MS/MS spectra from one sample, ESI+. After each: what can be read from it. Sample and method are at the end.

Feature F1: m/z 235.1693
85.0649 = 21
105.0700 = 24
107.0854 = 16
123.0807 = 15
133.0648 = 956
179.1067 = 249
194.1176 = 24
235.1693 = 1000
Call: The ion is C15H23O2+. It comes off at 5.2 min.
Fragment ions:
m/z 235.1693 C15H23O2+ precursor
m/z 179.1067 C11H15O2+
m/z 133.0648 C9H9O+

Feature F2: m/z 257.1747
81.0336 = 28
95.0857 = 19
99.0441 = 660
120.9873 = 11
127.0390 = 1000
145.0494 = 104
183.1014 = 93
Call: Likely formula C14H24O4 ([M+H]+, ion C14H25O4+). It comes off at 5.5 min.
Fragment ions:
m/z 183.1014 C10H15O3+
m/z 145.0494 C6H9O4+
m/z 127.0390 C6H7O3+
m/z 99.0441 C5H7O2+

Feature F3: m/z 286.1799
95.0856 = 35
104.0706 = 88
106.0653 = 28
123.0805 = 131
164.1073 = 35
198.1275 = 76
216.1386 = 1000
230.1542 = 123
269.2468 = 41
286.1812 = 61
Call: Tentative composition C18H24NO2+. It comes off at 5.6 min.
Fragment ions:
m/z 286.1812 C18H24NO2+ precursor
m/z 230.1542 C15H20NO+
m/z 216.1386 C14H18NO+
m/z 198.1275 C14H16N+
m/z 123.0805 C8H11O+
m/z 104.0706 C4H10NO2+

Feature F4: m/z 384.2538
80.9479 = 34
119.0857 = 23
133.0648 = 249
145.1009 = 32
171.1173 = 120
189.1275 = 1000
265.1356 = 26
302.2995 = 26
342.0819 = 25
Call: The ion is C24H34NO3+. It comes off at 6.0 min.
Fragment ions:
m/z 189.1275 C13H17O+
m/z 171.1173 C13H15+
m/z 133.0648 C9H9O+

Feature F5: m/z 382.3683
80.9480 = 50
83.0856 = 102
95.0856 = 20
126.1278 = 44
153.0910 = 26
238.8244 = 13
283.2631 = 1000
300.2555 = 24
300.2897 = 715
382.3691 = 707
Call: Likely formula C24H47NO2 ([M+H]+, ion C24H48NO2+). It comes off at 6.0 min.
Fragment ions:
m/z 382.3691 C24H48NO2+ precursor
m/z 300.2897 C18H38NO2+
m/z 283.2631 C18H35O2+
m/z 126.1278 C8H16N+
m/z 83.0856 C6H11+

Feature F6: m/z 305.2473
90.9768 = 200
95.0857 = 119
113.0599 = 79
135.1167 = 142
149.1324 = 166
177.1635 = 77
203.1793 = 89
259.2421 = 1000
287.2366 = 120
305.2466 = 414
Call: Likely formula C20H32O2 ([M+H]+, ion C20H33O2+). It comes off at 6.0 min.
Candidates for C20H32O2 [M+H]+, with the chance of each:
Dihydroisopimaric acid, CCC1(C)CCC2C(=CCC3C(C)(C(=O)O)CCCC23C)C1 (0.10)
8-Abietenic acid, CC(C)C1CCC2=C(CCC3C(C)(C(=O)O)CCCC23C)C1 (0.03)
something else (0.87)
Fragment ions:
m/z 305.2466 C20H33O2+ precursor
m/z 287.2366 C20H31O+
m/z 259.2421 C19H31+
m/z 203.1793 C15H23+
m/z 177.1635 C13H21+
m/z 149.1324 C11H17+
m/z 135.1167 C10H15+
m/z 113.0599 C6H9O2+
m/z 95.0857 C7H11+

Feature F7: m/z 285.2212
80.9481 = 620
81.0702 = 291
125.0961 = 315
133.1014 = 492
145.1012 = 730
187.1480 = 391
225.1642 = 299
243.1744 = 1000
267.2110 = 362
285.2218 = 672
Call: The ion is C20H29O+. Class: Prenol lipids. It comes off at 6.2 min.
Fragment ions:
m/z 285.2218 C20H29O+ precursor
m/z 267.2110 C20H27+
m/z 243.1744 C17H23O+
m/z 225.1642 C17H21+
m/z 187.1480 C14H19+
m/z 145.1012 C11H13+
m/z 133.1014 C10H13+
m/z 125.0961 C8H13O+
m/z 81.0702 C6H9+

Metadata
Listed for the study as a whole: Homo sapiens, Petrolisthes galathinus 'White Teeth'
Acquired on: Q Exactive
Run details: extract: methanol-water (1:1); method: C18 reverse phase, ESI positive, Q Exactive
Title: phase2 1000 teeth
Keywords: Teeth, Stains
MassIVE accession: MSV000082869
